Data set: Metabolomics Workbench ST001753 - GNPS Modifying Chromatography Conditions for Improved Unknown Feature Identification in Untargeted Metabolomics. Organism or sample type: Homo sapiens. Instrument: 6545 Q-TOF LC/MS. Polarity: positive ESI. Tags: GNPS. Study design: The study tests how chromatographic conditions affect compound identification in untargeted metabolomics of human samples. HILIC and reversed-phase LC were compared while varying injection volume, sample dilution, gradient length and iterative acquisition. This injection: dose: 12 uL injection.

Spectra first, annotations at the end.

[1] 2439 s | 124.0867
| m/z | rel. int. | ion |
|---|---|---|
| 42.0343 | 77 | C2H4N+ loss of C4H6N2 |
| 55.0561 | 4 |  |
| 56.0466 | 4 |  |
| 66.0334 | 2 |  |
| 83.0596 | 88 | C4H7N2+ loss of C2H3N |
| 95.0522 | 6 |  |
| 96.0789 | 7 |  |
| 107.0578 | 8 |  |
| 109.0574 | 6 |  |
| 124.0872 | 100 | C6H10N3+ (precursor) |
[2] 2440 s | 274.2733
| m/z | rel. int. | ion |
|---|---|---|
| 42.0344 | 2 |  |
| 43.0545 | 4 |  |
| 70.0647 | 9 | C4H8N+ |
| 71.0511 | 2 |  |
| 85.1024 | 2 |  |
| 88.0752 | 16 | C4H10NO+ |
| 97.0258 | 3 |  |
| 102.0920 | 10 | C5H12NO+ |
| 104.0714 | 3 |  |
| 106.0867 | 13 | C4H12NO2+ |
| 112.0476 | 2 |  |
| 130.0471 | 3 |  |
| 131.0537 | 4 |  |
| 135.0560 | 2 |  |
| 151.0387 | 3 |  |
| 157.0598 | 3 |  |
| 256.2646 | 8 | C16H34NO+ loss of H2O |
| 274.2729 | 100 | C16H36NO2+ (precursor) |
[3] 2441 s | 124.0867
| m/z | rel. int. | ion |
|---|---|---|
| 42.0341 | 52 | C2H4N+ loss of C4H6N2 |
| 66.0339 | 17 | C4H4N+ loss of C2H6N2 |
| 81.0468 | 4 |  |
| 83.0604 | 67 | C4H7N2+ loss of C2H3N |
| 95.0744 | 15 |  |
| 95.1052 | 2 |  |
| 96.0464 | 3 |  |
| 97.0736 | 12 |  |
| 107.0608 | 18 | C6H7N2+ loss of NH3 |
| 124.0869 | 100 | C6H10N3+ (precursor) |
[4] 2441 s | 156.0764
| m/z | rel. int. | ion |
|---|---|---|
| 54.0357 | 3 |  |
| 55.0169 | 5 |  |
| 55.9348 | 3 |  |
| 81.0717 | 3 |  |
| 82.0542 | 14 |  |
| 83.0593 | 28 | C4H7N2+ (*Cc1c[nH]cn1) |
| 93.0456 | 36 | C5H5N2+ loss of CH5NO2 |
| 95.0592 | 28 |  |
| 97.0273 | 14 |  |
| 97.0505 | 8 |  |
| 98.0587 | 6 |  |
| 110.0713 | 100 | C5H8N3+ histidine immonium |
| 110.9892 | 3 |  |
| 156.0730 | 12 |  |
[5] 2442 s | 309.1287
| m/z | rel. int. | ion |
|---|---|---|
| 81.0338 | 27 | C5H5O+ |
| 85.0280 | 13 | C4H5O2+ |
| 97.0279 | 45 | C5H5O2+ |
| 130.0498 | 97 | C5H8NO3+ |
| 142.0475 | 24 |  |
| 144.0636 | 10 |  |
| 147.0746 | 20 |  |
| 162.0545 | 12 | C9H8NO2+ |
| 179.0803 | 19 | C9H11N2O2+ |
| 192.0645 | 23 | C10H10NO3+ |
| 194.0796 | 22 |  |
| 208.0594 | 100 | C10H10NO4+ |
| 225.0860 | 93 | C10H13N2O4+ loss of CH8O4 |
| 226.0661 | 10 |  |
| 237.0853 | 17 | C11H13N2O4+ loss of H8O4 |
| 238.0702 | 15 | C11H12NO5+ loss of H9NO3 |
| 256.0853 | 16 |  |
| 273.1048 | 68 |  |
[6] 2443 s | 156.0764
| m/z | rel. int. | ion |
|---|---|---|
| 41.0388 | 6 |  |
| 42.0349 | 8 |  |
| 55.0174 | 4 |  |
| 55.9351 | 12 |  |
| 56.0500 | 15 | C3H6N+ |
| 83.0612 | 26 | C4H7N2+ (*Cc1c[nH]cn1) |
| 86.0593 | 7 |  |
| 93.0452 | 11 | C5H5N2+ loss of CH5NO2 |
| 95.0610 | 25 | C5H7N2+ loss of CH3NO2 |
| 110.0716 | 100 | C5H8N3+ histidine immonium |
[7] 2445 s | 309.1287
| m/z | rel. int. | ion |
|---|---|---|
| 84.0452 | 16 | C4H6NO+ |
| 85.0276 | 10 | C4H5O2+ |
| 97.0284 | 26 | C5H5O2+ |
| 130.0490 | 100 | C5H8NO3+ |
| 147.0755 | 8 | C5H11N2O3+ |
| 166.0827 | 9 |  |
| 176.0718 | 11 |  |
| 192.0649 | 11 | C10H10NO3+ |
| 208.0582 | 93 |  |
| 209.0909 | 19 | C10H13N2O3+ |
| 213.0835 | 8 |  |
| 225.0853 | 98 | C10H13N2O4+ loss of CH8O4 |
| 226.0690 | 35 |  |
| 237.0864 | 8 | C11H13N2O4+ loss of H8O4 |
| 238.0667 | 20 |  |
| 256.0800 | 22 | C11H14NO6+ loss of 2 H2O + NH3 |
| 273.1082 | 52 | C11H17N2O6+ loss of 2 H2O |
| 291.1194 | 15 | C11H19N2O7+ loss of H2O |
[8] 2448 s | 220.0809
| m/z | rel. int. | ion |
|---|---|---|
| 42.0347 | 13 | C2H4N+ |
| 44.0496 | 8 | C2H6N+ |
| 56.0505 | 10 | C3H6N+ |
| 60.0450 | 44 | C2H6NO+ |
| 69.0343 | 41 | C4H5O+ |
| 73.0298 | 14 |  |
| 76.0399 | 26 | C2H6NO2+ |
| 81.0338 | 19 | C5H5O+ |
| 85.0263 | 11 |  |
| 88.0398 | 78 | C3H6NO2+ |
| 95.0356 | 10 | C5H5NO+• |
| 97.0285 | 100 | C5H5O2+ |
| 112.0369 | 17 |  |
| 127.0362 | 8 |  |
| 143.0563 | 10 |  |
| 146.0800 | 10 | C6H12NO3+ loss of C2H2O3 |
| 154.0485 | 9 |  |
| 202.0685 | 21 |  |
[9] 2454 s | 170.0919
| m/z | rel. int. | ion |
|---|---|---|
| 41.0389 | 3 |  |
| 55.0401 | 3 |  |
| 81.0444 | 3 |  |
| 83.0620 | 5 |  |
| 83.0838 | 2 |  |
| 95.0607 | 4 | C5H7N2+ loss of C2H5NO2 |
| 96.0686 | 100 |  |
| 97.0759 | 15 | C5H9N2+ loss of C2H3NO2 |
| 109.0762 | 53 | C6H9N2+ loss of CH3NO2 |
| 124.0855 | 5 |  |
| 126.1037 | 2 |  |
| 170.0914 | 8 | C7H12N3O2+ (precursor) |
[10] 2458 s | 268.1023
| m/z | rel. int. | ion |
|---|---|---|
| 44.0501 | 22 | C2H6N+ |
| 60.0439 | 26 | C2H6NO+ |
| 72.0445 | 38 | C3H6NO+ |
| 88.0386 | 47 | C3H6NO2+ |
| 97.0269 | 67 |  |
| 102.0565 | 29 |  |
| 106.0496 | 100 | C3H8NO3+ |
| 112.0402 | 23 | C5H6NO2+ |
| 118.0458 | 33 |  |
| 126.0517 | 38 |  |
| 130.0488 | 87 | C5H8NO3+ |
| 150.0533 | 42 |  |
| 172.0600 | 59 | C7H10NO4+ loss of C2H8O4 |
| 184.0612 | 26 | C8H10NO4+ loss of CH8O4 |
| 186.0712 | 28 |  |
| 196.0532 | 33 |  |
| 232.0824 | 50 | C9H14NO6+ loss of 2 H2O |
| 250.0870 | 32 |  |
[11] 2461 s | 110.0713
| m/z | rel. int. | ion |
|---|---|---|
| 42.0337 | 22 | C2H4N+ loss of C3H4N2 |
| 42.0413 | 12 |  |
| 43.0361 | 6 |  |
| 54.0344 | 8 | C3H4N+ loss of C2H4N2 |
| 56.0505 | 49 | C3H6N+ loss of C2H2N2 |
| 66.0332 | 29 | C4H4N+ loss of CH4N2 |
| 81.0507 | 4 |  |
| 82.0524 | 15 |  |
| 82.0655 | 7 |  |
| 83.0605 | 100 | C4H7N2+ loss of HCN |
| 93.0456 | 8 | C5H5N2+ loss of NH3 |
[12] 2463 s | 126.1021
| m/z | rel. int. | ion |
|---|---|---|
| 41.0382 | 10 |  |
| 42.0332 | 6 | C2H4N+ loss of C4H8N2 |
| 43.0187 | 4 |  |
| 43.0373 | 4 |  |
| 44.0498 | 5 |  |
| 53.0011 | 3 |  |
| 54.0337 | 3 |  |
| 56.0495 | 6 | C3H6N+ loss of C3H6N2 |
| 68.0497 | 6 | C4H6N+ loss of C2H6N2 |
| 69.0450 | 3 |  |
| 96.0678 | 100 |  |
| 97.0742 | 16 |  |
| 109.0761 | 39 | C6H9N2+ loss of NH3 |
| 126.1011 | 10 | C6H12N3+ (precursor) |

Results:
1 (124.0867): The ion is C6H10N3+.
2 (274.2733): Tentative: Lauryldiethanolamine (C16H35NO2, [M+H]+), CCCCCCCCCCCCN(CCO)CCO, or a close isomer. Branching and double-bond position are not determined by this spectrum.
3 (124.0867): The ion is C6H10N3+. Confidence 1.00.
4 (156.0764): Neutral formula C6H9N3O2 ([M+H]+); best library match histidine, SMILES NC(Cc1c[nH]cn1)C(=O)O. (Organic acids and derivatives > Carboxylic acids and derivatives)
5 (309.1287): Likely formula C11H20N2O8 ([M+H]+, ion C11H21N2O8+). Class: Carboxylic acids and derivatives.
Ranked candidates for C11H20N2O8 [M+H]+: NC(=O)CCC(NCC(=O)C(O)C(O)C(O)CO)C(=O)O 45%; NC(=O)CCC(NC(C=O)C(O)C(O)C(O)CO)C(=O)O (in silico) 3%; other 52%
6 (156.0764): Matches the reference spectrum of histidine. Formula C6H9N3O2, ion [M+H]+, structure NC(Cc1c[nH]cn1)C(=O)O. Class: Carboxylic acids and derivatives.
7 (309.1287): Likely formula C11H20N2O8 ([M+H]+, ion C11H21N2O8+). Class: Carboxylic acids and derivatives. Confidence 0.97.
Ranked candidates for C11H20N2O8 [M+H]+: NC(=O)CCC(NCC(=O)C(O)C(O)C(O)CO)C(=O)O 45%; NC(=O)CCC(NC(C=O)C(O)C(O)C(O)CO)C(=O)O (in silico) 3%; other 52%
8 (220.0809): The ion is C8H14NO6+. Class: Carboxylic acids and derivatives.
9 (170.0919): Putatively 3-methylhistidine (C7H11N3O2, [M+H]+): Cn1cncc1CC(N)C(=O)O Ambiguous: 1-Methyl-L-histidine (Cn1cnc(CC(N)C(=O)O)c1) fits too. Compound class: Carboxylic acids and derivatives.
10 (268.1023): Likely formula C9H17NO8 ([M+H]+, ion C9H18NO8+). Confidence 0.94.
Ranked candidates for C9H17NO8 [M+H]+: N-(1-Deoxy-1-fructosyl)serine, O=C(O)C(CO)NCC1(O)OC(CO)C(O)C1O 11%; other 89%
11 (110.0713): The ion is C5H8N3+. Confidence 1.00.
12 (126.1021): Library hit: 3-methylhistamine; C6H11N3; [M+H]+; c1ncc(CCN)n1C. Class: Organoheterocyclic compounds > Azoles.
